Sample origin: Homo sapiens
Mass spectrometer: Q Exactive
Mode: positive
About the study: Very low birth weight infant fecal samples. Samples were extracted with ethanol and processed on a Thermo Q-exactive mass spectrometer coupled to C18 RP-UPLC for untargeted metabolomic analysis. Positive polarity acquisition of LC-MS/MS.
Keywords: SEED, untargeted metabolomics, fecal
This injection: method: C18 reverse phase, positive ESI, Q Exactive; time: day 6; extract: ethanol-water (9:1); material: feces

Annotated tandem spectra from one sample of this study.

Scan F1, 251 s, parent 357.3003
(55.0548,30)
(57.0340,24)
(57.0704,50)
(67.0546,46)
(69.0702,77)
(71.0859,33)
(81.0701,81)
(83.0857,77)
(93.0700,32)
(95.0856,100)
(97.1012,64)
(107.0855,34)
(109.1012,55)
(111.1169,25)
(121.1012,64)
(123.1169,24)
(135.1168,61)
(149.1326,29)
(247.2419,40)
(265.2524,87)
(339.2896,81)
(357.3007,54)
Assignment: Lipid MG 18:1 (C21H40O4, [M+H]+); chains and positions are not fixed.
Assigned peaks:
  357.3007 C21H41O4+ precursor
  339.2896 C21H39O3+ (H2O lost)
  265.2524 C18H33O+ (C3H8O3 lost)
  247.2419 C18H31+
  149.1326 C11H17+
  135.1168 C10H15+
  123.1169 C9H15+
  121.1012 C9H13+
  111.1169 C8H15+
  109.1012 C8H13+
  107.0855 C8H11+
  97.1012 C7H13+
  95.0856 C7H11+
  93.0700 C7H9+
  83.0857 C6H11+
  81.0701 C6H9+
  71.0859 C5H11+
  69.0702 C5H9+
  67.0546 C5H7+
  57.0704 C4H9+
  57.0340 C3H5O+
  55.0548 C4H7+

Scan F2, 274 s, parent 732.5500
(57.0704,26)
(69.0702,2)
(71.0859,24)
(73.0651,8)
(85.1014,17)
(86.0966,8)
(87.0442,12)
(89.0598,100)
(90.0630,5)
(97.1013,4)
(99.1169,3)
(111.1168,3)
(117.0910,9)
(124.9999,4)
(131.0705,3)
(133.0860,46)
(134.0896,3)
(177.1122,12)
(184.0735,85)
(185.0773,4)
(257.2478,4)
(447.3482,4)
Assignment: PC 32:1, C40H78NO8P, [M+H]+; phosphatidylcholine by its class-specific fragments.
Assigned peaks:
  184.0735 C5H15NO4P+
  117.0910 C6H13O2+
  97.1013 C7H13+
  87.0442 C4H7O2+
  86.0966 C5H12N+
  85.1014 C6H13+
  73.0651 C4H9O+
  71.0859 C5H11+
  57.0704 C4H9+

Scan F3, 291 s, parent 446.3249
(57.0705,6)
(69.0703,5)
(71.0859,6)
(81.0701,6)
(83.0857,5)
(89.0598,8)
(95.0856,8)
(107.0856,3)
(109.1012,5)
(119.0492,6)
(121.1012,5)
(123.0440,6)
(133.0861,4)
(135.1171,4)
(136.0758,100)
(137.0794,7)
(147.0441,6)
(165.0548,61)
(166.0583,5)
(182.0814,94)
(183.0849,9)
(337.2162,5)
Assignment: The ion is C27H44NO4+. Class: Carboxylic acids and derivatives.
Assigned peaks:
  182.0814 C9H12NO3+
  165.0548 C9H9O3+
  147.0441 C9H7O2+
  136.0758 C8H10NO+
  123.0440 C7H7O2+
  121.1012 C9H13+
  119.0492 C8H7O+
  109.1012 C8H13+
  95.0856 C7H11+
  83.0857 C6H11+
  81.0701 C6H9+
  71.0859 C5H11+
  69.0703 C5H9+
  57.0705 C4H9+

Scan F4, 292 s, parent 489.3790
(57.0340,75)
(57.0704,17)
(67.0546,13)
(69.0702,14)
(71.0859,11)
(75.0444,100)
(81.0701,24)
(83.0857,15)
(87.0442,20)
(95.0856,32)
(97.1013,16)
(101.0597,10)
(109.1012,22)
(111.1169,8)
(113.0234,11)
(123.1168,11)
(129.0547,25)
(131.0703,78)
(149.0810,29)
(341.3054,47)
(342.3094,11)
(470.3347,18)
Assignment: The ion is C27H53O7+.
Assigned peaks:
  341.3054 C21H41O3+
  149.0810 C6H13O4+
  131.0703 C6H11O3+
  129.0547 C6H9O3+
  123.1168 C9H15+
  113.0234 C5H5O3+
  111.1169 C8H15+
  109.1012 C8H13+
  101.0597 C5H9O2+
  97.1013 C7H13+
  95.0856 C7H11+
  87.0442 C4H7O2+
  83.0857 C6H11+
  81.0701 C6H9+
  75.0444 C3H7O2+
  71.0859 C5H11+
  69.0702 C5H9+
  67.0546 C5H7+
  57.0704 C4H9+
  57.0340 C3H5O+

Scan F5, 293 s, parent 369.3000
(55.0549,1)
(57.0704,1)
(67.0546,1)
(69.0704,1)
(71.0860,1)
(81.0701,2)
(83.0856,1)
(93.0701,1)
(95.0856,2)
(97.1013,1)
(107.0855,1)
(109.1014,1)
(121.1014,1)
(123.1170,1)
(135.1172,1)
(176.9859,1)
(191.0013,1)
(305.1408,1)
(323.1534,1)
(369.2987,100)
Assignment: The ion is C22H41O4+.
Assigned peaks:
  369.2987 C22H41O4+ precursor
  135.1172 C10H15+
  123.1170 C9H15+
  121.1014 C9H13+
  109.1014 C8H13+
  107.0855 C8H11+
  97.1013 C7H13+
  95.0856 C7H11+
  93.0701 C7H9+
  83.0856 C6H11+
  81.0701 C6H9+
  71.0860 C5H11+
  69.0704 C5H9+
  67.0546 C5H7+
  57.0704 C4H9+
  55.0549 C4H7+

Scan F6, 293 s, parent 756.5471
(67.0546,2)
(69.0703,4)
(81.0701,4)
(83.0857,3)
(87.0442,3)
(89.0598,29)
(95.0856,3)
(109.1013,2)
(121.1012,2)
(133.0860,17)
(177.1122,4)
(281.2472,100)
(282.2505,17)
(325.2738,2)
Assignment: Likely formula C38H74O13 ([M+NH4]+, ion C38H78NO13+).
Ranked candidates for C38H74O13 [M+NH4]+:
  CCCCCCC=CCCCCCCCC(=O)OCCOCCOCCOCCOCCOCCOCCOCCOCCOCCOCCO (in silico) (0.10)
  CCCCCCC(O)CC=CCCCCCCCC(=O)OCCOCCOCCOCCOCCOCCOCCOCCOCCOCCO (in silico) (0.03)
  something else (0.87)
Assigned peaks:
  281.2472 C18H33O2+
  89.0598 C4H9O2+
  81.0701 C6H9+

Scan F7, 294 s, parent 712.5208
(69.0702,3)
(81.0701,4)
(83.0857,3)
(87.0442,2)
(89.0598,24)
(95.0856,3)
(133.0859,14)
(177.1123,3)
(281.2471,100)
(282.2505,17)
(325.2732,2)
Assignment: Likely formula C36H70O12 ([M+NH4]+, ion C36H74NO12+).
Ranked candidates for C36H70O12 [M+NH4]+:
  CCCCCCC(O)CC=CCCCCCCCC(=O)OCCOCCOCCOCCOCCOCCOCCOCCOCCO (in silico) (0.07)
  CCCCCCC=CCCCCCCCC(=O)OCCOCCOCCOCCOCCOCCOCCOCCOCCOCCO (in silico) (0.03)
  something else (0.90)
Assigned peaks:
  281.2471 C18H33O2+
  89.0598 C4H9O2+

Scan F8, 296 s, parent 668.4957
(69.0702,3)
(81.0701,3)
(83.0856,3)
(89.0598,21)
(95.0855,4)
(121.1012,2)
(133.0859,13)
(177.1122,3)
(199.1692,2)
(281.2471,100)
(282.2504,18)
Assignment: Likely formula C34H66O11 ([M+NH4]+, ion C34H70NO11+).
Assigned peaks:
  281.2471 C18H33O2+
  89.0598 C4H9O2+

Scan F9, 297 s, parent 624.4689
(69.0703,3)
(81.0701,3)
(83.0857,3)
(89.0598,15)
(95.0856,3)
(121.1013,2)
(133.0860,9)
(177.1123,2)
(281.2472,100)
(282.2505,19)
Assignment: Likely formula C32H62O10 ([M+NH4]+, ion C32H66NO10+).
Ranked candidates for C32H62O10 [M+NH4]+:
  CCCCCCC=CCCCCCCCC(=O)OCCOCCOCCOCCOCCOCCOCCOCCO (in silico) (0.18)
  something else (0.82)
Assigned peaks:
  281.2472 C18H33O2+
  89.0598 C4H9O2+

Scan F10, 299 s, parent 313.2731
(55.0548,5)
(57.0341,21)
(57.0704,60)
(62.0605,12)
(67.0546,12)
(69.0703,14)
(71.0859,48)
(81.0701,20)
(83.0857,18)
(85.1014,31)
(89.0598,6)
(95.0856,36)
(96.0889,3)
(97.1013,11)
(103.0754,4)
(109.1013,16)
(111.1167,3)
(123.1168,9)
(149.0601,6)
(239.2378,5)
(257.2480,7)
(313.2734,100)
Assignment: The ion is C19H37O3+.
Assigned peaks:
  313.2734 C19H37O3+ precursor
  257.2480 C16H33O2+ (C3H4O lost)
  239.2378 C16H31O+ (C3H6O2 lost)
  123.1168 C9H15+
  111.1167 C8H15+
  109.1013 C8H13+
  103.0754 C5H11O2+
  97.1013 C7H13+
  95.0856 C7H11+
  85.1014 C6H13+
  83.0857 C6H11+
  81.0701 C6H9+
  71.0859 C5H11+
  69.0703 C5H9+
  67.0546 C5H7+
  57.0704 C4H9+
  57.0341 C3H5O+
  55.0548 C4H7+

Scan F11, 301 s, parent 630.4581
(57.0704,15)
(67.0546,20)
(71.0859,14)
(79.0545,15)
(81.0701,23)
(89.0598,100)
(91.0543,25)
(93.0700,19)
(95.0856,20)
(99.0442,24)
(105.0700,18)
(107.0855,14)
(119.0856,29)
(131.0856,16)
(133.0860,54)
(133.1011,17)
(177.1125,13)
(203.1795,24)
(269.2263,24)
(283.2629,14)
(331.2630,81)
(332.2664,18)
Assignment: Likely formula C34H60O9 ([M+NH4]+, ion C34H64NO9+).
Ranked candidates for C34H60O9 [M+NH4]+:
  CCCCCC=CCC=CCC=CCC=CCCCC(=O)OCCOCCOCCOCCOCCOCCOCCO (in silico) (0.18)
  something else (0.82)
Assigned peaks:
  331.2630 C22H35O2+
  283.2629 C18H35O2+
  269.2263 C20H29+
  203.1795 C15H23+
  131.0856 C10H11+
  119.0856 C9H11+
  107.0855 C8H11+
  105.0700 C8H9+
  99.0442 C5H7O2+
  95.0856 C7H11+
  93.0700 C7H9+
  91.0543 C7H7+
  81.0701 C6H9+
  79.0545 C6H7+
  71.0859 C5H11+
  67.0546 C5H7+
  57.0704 C4H9+

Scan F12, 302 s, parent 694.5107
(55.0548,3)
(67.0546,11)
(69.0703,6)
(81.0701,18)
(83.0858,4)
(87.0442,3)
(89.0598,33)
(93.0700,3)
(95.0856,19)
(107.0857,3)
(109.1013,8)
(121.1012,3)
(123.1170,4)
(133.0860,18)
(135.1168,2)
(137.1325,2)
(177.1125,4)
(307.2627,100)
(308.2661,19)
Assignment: Likely formula C36H68O11 ([M+NH4]+, ion C36H72NO11+).
Ranked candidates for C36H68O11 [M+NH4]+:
  CCCCCC=CCC=CCCCCCCCC(=O)OCCOCCOCCOCCOCCOCCOCCOCCOCCO (in silico) (0.22)
  something else (0.78)
Assigned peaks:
  307.2627 C20H35O2+
  177.1125 C8H17O4+
  109.1013 C8H13+
  95.0856 C7H11+
  89.0598 C4H9O2+
  83.0858 C6H11+
  81.0701 C6H9+
  69.0703 C5H9+
  67.0546 C5H7+

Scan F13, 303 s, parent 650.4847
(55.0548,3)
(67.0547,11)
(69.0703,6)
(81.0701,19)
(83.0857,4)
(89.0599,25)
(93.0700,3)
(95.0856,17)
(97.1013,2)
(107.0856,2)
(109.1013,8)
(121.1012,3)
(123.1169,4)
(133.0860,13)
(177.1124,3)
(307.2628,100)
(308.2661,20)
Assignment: Likely formula C34H64O10 ([M+NH4]+, ion C34H68NO10+).
Ranked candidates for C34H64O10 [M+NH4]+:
  CCCCCC=CCC=CCCCCCCCC(=O)OCCOCCOCCOCCOCCOCCOCCOCCO (in silico) (0.19)
  something else (0.81)
Assigned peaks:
  307.2628 C20H35O2+
  109.1013 C8H13+
  95.0856 C7H11+
  81.0701 C6H9+
  69.0703 C5H9+
  67.0547 C5H7+

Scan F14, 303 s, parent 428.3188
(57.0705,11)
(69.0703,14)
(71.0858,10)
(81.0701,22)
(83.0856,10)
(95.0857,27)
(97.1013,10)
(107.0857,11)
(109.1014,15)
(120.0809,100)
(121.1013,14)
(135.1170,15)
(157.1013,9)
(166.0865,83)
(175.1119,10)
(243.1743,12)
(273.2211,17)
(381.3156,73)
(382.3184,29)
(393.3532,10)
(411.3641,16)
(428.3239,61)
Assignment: Tentative: FA 18:2 amide of phenylalanine (C27H41NO3, [M+H]+). The chain is known only by its carbons and double bonds.
Assigned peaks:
  166.0865 C9H12NO2+
  135.1170 C10H15+
  121.1013 C9H13+
  120.0809 C8H10N+
  109.1014 C8H13+
  107.0857 C8H11+
  97.1013 C7H13+
  95.0857 C7H11+
  83.0856 C6H11+
  81.0701 C6H9+
  71.0858 C5H11+
  69.0703 C5H9+
  57.0705 C4H9+

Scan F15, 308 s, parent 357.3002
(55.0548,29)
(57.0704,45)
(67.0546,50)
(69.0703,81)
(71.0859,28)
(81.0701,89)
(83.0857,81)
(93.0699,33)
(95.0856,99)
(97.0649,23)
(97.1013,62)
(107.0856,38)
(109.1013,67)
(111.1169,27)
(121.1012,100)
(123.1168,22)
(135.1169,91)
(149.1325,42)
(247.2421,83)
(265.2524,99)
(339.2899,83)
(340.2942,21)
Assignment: Lipid MG 18:1 (C21H40O4, [M+H]+); chains and positions are not fixed.
Assigned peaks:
  339.2899 C21H39O3+ (H2O lost)
  265.2524 C18H33O+ (C3H8O3 lost)
  247.2421 C18H31+
  149.1325 C11H17+
  135.1169 C10H15+
  123.1168 C9H15+
  121.1012 C9H13+
  111.1169 C8H15+
  109.1013 C8H13+
  107.0856 C8H11+
  97.1013 C7H13+
  97.0649 C6H9O+
  95.0856 C7H11+
  93.0699 C7H9+
  83.0857 C6H11+
  81.0701 C6H9+
  71.0859 C5H11+
  69.0703 C5H9+
  67.0546 C5H7+
  57.0704 C4H9+
  55.0548 C4H7+

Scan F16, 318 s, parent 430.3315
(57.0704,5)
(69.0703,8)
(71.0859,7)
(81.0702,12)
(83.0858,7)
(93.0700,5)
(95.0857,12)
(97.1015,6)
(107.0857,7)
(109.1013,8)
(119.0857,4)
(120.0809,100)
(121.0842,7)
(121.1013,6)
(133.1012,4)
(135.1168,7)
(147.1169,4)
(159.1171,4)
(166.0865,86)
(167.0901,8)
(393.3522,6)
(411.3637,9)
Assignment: Tentative: FA 18:1 amide of phenylalanine (C27H43NO3, [M+H]+).
Assigned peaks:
  166.0865 C9H12NO2+
  135.1168 C10H15+
  121.1013 C9H13+
  120.0809 C8H10N+
  109.1013 C8H13+
  97.1015 C7H13+
  95.0857 C7H11+
  93.0700 C7H9+
  83.0858 C6H11+
  81.0702 C6H9+
  69.0703 C5H9+

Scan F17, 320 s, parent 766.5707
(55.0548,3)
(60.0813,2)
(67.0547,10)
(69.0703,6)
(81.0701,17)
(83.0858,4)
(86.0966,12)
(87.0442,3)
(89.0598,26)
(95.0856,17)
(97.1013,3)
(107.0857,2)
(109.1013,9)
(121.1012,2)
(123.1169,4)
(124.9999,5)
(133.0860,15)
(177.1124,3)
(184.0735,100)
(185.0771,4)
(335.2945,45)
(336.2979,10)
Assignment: ether phosphatidylcholine; PC O-36:5; C44H80NO7P; [M+H]+.
Assigned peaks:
  335.2945 C22H39O2+
  184.0735 C5H15NO4P+
  124.9999 C2H6O4P+
  109.1013 C8H13+
  95.0856 C7H11+
  86.0966 C5H12N+
  83.0858 C6H11+
  81.0701 C6H9+
  69.0703 C5H9+
  67.0547 C5H7+

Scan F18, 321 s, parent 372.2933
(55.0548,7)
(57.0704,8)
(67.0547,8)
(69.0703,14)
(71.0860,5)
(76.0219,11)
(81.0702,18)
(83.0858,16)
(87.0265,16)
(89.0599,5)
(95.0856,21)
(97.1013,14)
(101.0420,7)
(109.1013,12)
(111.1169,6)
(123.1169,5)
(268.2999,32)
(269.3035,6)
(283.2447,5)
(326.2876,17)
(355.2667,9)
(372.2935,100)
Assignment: Likely formula C21H41NO2S ([M+H]+, ion C21H42NO2S+).
Ranked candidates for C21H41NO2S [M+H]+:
  CCCCCCCCCCCCCCCCCC1NC(C(=O)O)CS1 (in silico) (0.20)
  something else (0.80)
Assigned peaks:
  372.2935 C21H42NO2S+ precursor
  355.2667 C21H39O2S+ (NH3 lost)
  326.2876 C20H40NS+ (CH2O2 lost)
  283.2447 C18H35S+ (C3H7NO2 lost)
  268.2999 C18H38N+
  123.1169 C9H15+
  111.1169 C8H15+
  109.1013 C8H13+
  101.0420 C5H9S+
  97.1013 C7H13+
  95.0856 C7H11+
  87.0265 C4H7S+
  83.0858 C6H11+
  81.0702 C6H9+
  76.0219 C2H6NS+
  71.0860 C5H11+
  69.0703 C5H9+
  67.0547 C5H7+
  57.0704 C4H9+
  55.0548 C4H7+

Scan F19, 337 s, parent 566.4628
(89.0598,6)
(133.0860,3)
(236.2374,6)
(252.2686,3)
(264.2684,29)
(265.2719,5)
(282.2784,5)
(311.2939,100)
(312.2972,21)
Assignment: The ion is C30H64NO8+.
Assigned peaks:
  311.2939 C20H39O2+
  282.2784 C18H36NO+
  264.2684 C18H34N+
  236.2374 C16H30N+

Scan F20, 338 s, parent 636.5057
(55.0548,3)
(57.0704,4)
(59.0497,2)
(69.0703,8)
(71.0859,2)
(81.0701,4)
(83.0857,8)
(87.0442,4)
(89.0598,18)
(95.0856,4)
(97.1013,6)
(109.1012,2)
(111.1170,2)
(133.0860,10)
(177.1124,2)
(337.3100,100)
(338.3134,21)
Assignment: Likely formula C34H66O9 ([M+NH4]+, ion C34H70NO9+).
Ranked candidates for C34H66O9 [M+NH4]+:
  CCCCCCCCC=CCCCCCCCCCC(=O)OCCOCCOCCOCCOCCOCCOCCO (0.44)
  CC(=CC(=O)OCCOCCOCCOCCOCCOCCOCCO)CCCC(C)CCCC(C)CCCC(C)C (in silico) (0.07)
  something else (0.49)
Assigned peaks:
  337.3100 C22H41O2+
  97.1013 C7H13+
  95.0856 C7H11+
  83.0857 C6H11+
  69.0703 C5H9+

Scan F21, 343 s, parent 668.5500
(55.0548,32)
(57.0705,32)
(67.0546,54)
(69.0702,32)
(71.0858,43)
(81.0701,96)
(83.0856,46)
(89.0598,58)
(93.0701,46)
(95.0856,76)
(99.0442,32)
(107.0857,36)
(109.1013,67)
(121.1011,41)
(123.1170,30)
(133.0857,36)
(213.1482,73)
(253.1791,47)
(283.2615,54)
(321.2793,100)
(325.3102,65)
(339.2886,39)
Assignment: The ion is C39H74NO7+.
Assigned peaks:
  339.2886 C21H39O3+
  325.3102 C21H41O2+
  321.2793 C21H37O2+
  253.1791 C15H25O3+
  213.1482 C12H21O3+
  123.1170 C9H15+
  121.1011 C9H13+
  109.1013 C8H13+
  107.0857 C8H11+
  99.0442 C5H7O2+
  95.0856 C7H11+
  93.0701 C7H9+
  83.0856 C6H11+
  81.0701 C6H9+
  71.0858 C5H11+
  69.0702 C5H9+
  67.0546 C5H7+
  57.0705 C4H9+
  55.0548 C4H7+

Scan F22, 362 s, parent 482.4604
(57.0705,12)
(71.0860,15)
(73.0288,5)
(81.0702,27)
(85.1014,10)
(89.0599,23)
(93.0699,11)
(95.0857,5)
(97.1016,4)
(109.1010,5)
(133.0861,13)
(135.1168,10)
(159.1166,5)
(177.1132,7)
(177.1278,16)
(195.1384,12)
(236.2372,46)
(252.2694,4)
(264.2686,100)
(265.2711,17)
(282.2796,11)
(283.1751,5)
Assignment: Likely formula C30H59NO3 ([M+H]+, ion C30H60NO3+). Class: Sphingolipids.
Assigned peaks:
  282.2796 C18H36NO+
  264.2686 C18H34N+
  252.2694 C17H34N+
  236.2372 C16H30N+
  195.1384 C12H19O2+
  177.1278 C12H17O+
  159.1166 C12H15+
  135.1168 C10H15+
  109.1010 C8H13+
  97.1016 C7H13+
  95.0857 C7H11+
  93.0699 C7H9+
  85.1014 C6H13+
  81.0702 C6H9+
  73.0288 C3H5O2+
  71.0860 C5H11+
  57.0705 C4H9+

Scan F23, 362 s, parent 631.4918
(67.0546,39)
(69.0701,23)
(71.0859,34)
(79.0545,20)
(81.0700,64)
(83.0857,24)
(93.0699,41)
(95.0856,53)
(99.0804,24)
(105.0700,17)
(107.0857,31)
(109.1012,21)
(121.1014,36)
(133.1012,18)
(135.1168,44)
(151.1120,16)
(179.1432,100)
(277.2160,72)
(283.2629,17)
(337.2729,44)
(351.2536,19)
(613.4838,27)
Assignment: The ion is C39H67O6+. Class: Glycerolipids.
Assigned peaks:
  613.4838 C39H65O5+ (H2O lost)
  351.2536 C21H35O4+
  337.2729 C21H37O3+
  283.2629 C18H35O2+
  277.2160 C18H29O2+
  179.1432 C12H19O+
  151.1120 C10H15O+
  135.1168 C10H15+
  121.1014 C9H13+
  109.1012 C8H13+
  107.0857 C8H11+
  105.0700 C8H9+
  99.0804 C6H11O+
  95.0856 C7H11+
  93.0699 C7H9+
  83.0857 C6H11+
  81.0700 C6H9+
  79.0545 C6H7+
  71.0859 C5H11+
  69.0701 C5H9+
  67.0546 C5H7+

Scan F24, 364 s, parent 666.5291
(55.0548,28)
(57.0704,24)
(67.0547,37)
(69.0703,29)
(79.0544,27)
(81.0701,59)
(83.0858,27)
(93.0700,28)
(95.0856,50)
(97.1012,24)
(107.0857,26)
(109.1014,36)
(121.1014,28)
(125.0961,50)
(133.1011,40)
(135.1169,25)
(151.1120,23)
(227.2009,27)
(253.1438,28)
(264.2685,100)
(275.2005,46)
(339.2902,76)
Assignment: The ion is C39H72NO7+.
Assigned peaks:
  339.2902 C21H39O3+
  275.2005 C18H27O2+
  264.2685 C18H34N+
  253.1438 C14H21O4+
  227.2009 C14H27O2+
  151.1120 C10H15O+
  135.1169 C10H15+
  125.0961 C8H13O+
  121.1014 C9H13+
  109.1014 C8H13+
  107.0857 C8H11+
  97.1012 C7H13+
  95.0856 C7H11+
  93.0700 C7H9+
  83.0858 C6H11+
  81.0701 C6H9+
  79.0544 C6H7+
  69.0703 C5H9+
  67.0547 C5H7+
  57.0704 C4H9+
  55.0548 C4H7+

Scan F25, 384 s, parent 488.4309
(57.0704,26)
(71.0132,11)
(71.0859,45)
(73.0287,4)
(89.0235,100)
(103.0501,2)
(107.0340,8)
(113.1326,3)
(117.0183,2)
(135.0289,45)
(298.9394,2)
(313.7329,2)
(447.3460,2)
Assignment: Likely formula C28H54O5 ([M+NH4]+, ion C28H58NO5+).
Assigned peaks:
  135.0289 C4H7O5+
  107.0340 C3H7O4+
  89.0235 C3H5O3+
  73.0287 C3H5O2+
  71.0859 C5H11+
  71.0132 C3H3O2+
  57.0704 C4H9+

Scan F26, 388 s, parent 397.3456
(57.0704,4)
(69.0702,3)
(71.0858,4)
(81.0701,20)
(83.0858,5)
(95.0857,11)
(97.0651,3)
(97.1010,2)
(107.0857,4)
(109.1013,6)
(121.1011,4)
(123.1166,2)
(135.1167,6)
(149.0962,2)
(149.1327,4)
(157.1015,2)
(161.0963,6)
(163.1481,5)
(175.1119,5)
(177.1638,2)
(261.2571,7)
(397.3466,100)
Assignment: Likely formula C28H44O ([M+H]+, ion C28H45O+). Class: Steroids and steroid derivatives.
Ranked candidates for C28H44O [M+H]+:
  campesta-3,5-dien-7-one, CC(C)C(C)CCC(C)C1CCC2C3C(=O)C=C4C=CCCC4(C)C3CCC12C (0.10)
  something else (0.90)
Assigned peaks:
  397.3466 C28H45O+ precursor
  261.2571 C19H33+
  177.1638 C13H21+
  175.1119 C12H15O+
  163.1481 C12H19+
  161.0963 C11H13O+
  157.1015 C12H13+
  149.1327 C11H17+
  149.0962 C10H13O+
  135.1167 C10H15+
  123.1166 C9H15+
  121.1011 C9H13+
  109.1013 C8H13+
  107.0857 C8H11+
  97.1010 C7H13+
  97.0651 C6H9O+
  95.0857 C7H11+
  83.0858 C6H11+
  81.0701 C6H9+
  71.0858 C5H11+
  69.0702 C5H9+
  57.0704 C4H9+
